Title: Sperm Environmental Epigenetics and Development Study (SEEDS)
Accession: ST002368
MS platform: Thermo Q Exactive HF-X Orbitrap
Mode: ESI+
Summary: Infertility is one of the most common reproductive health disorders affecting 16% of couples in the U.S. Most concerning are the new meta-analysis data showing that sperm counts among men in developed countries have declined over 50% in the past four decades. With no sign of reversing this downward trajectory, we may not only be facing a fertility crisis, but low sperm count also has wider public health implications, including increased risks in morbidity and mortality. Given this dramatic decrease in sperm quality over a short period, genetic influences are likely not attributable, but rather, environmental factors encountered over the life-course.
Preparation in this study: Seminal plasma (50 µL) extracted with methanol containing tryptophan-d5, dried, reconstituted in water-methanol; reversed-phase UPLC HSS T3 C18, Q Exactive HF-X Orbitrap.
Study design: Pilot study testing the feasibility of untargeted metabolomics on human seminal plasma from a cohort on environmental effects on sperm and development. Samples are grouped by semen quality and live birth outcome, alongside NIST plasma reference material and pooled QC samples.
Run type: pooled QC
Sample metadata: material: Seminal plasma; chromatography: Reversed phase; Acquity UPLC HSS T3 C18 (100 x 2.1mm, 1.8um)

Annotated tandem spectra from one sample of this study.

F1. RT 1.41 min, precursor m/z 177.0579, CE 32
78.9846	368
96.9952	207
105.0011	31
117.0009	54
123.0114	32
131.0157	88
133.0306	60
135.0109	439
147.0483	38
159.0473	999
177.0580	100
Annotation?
Best ion formula, uncertain: C7H13O3S+.

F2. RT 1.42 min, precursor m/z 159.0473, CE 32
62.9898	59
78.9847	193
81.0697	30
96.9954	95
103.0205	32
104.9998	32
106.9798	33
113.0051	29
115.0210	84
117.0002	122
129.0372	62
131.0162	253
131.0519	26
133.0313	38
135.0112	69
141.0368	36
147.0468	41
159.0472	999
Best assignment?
Best ion formula, uncertain: C7H11O2S+. This ion alone may not settle the call.

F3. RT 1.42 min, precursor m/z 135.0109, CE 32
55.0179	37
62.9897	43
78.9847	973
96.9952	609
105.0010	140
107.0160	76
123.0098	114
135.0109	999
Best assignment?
Best ion formula, uncertain: C4H7O3S+.

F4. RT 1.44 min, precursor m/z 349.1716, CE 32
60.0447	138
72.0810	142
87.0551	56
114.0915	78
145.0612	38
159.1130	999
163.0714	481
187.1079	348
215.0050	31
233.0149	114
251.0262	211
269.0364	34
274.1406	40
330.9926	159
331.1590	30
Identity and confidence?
Likely formula C13H24N4O7 ([M+H]+, ion C13H25N4O7+). Class: Polypeptides.
Possible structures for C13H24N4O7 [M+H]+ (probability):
  0.20 CC(C)C(NC(=O)C(N)CO)C(=O)NC(CO)C(=O)NCC(=O)O (in silico)
  0.80 other

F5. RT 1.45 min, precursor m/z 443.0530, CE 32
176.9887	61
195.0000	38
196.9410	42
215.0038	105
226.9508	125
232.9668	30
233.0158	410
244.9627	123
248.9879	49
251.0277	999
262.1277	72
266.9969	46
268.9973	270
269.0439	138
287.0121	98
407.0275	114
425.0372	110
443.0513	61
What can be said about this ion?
No confident match or formula.

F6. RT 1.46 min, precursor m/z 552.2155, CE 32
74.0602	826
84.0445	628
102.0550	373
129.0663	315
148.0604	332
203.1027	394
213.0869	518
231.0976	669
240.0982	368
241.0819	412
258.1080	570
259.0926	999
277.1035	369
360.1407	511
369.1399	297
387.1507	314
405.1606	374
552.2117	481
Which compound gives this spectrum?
Likely formula C20H33N5O13 ([M+H]+, ion C20H34N5O13+). Class: Polypeptides.
Possible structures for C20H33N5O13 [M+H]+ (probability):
  0.10 CC(O)C(NC(=O)C(CO)NC(=O)C(N)CO)C(=O)NC(CCC(=O)O)C(=O)NC(CCC(=O)O)C(=O)O (in silico)
  0.90 other

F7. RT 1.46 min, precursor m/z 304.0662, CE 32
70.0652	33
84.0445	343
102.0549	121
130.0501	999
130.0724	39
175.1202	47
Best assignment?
Best ion formula, uncertain: C11H14NO9+.

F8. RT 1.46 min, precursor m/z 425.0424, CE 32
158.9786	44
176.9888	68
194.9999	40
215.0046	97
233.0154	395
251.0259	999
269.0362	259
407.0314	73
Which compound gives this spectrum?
Level 4: C11H12N4O14 | [M+H]+.

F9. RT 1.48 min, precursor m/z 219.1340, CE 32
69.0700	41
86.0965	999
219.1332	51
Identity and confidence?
Ion formula C9H19N2O4+; adduct and structure open. Class: Carboxylic acids and derivatives.

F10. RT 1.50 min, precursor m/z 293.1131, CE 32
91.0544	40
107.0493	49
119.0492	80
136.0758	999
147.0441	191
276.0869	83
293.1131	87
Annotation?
Ion formula C14H17N2O5+; adduct and structure open. Class: Carboxylic acids and derivatives.

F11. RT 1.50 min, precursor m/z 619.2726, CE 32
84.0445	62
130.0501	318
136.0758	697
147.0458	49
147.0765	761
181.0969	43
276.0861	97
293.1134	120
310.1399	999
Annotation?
Ion formula C28H39N6O10+; adduct and structure open. Class: Carboxylic acids and derivatives.

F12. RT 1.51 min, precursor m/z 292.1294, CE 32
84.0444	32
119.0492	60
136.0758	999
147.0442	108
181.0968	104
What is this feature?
Ion formula C14H18N3O4+; adduct and structure open. Class: Carboxylic acids and derivatives.
Possible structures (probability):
  0.15 NC(Cc1ccc(O)cc1)C(=O)NC1CCC(=O)NC1=O as [M+H]+
  0.13 tyrosylglutamine, NC(=O)CCC(NC(=O)C(N)Cc1ccc(O)cc1)C(=O)O as [M+H-H2O]+
  0.72 other
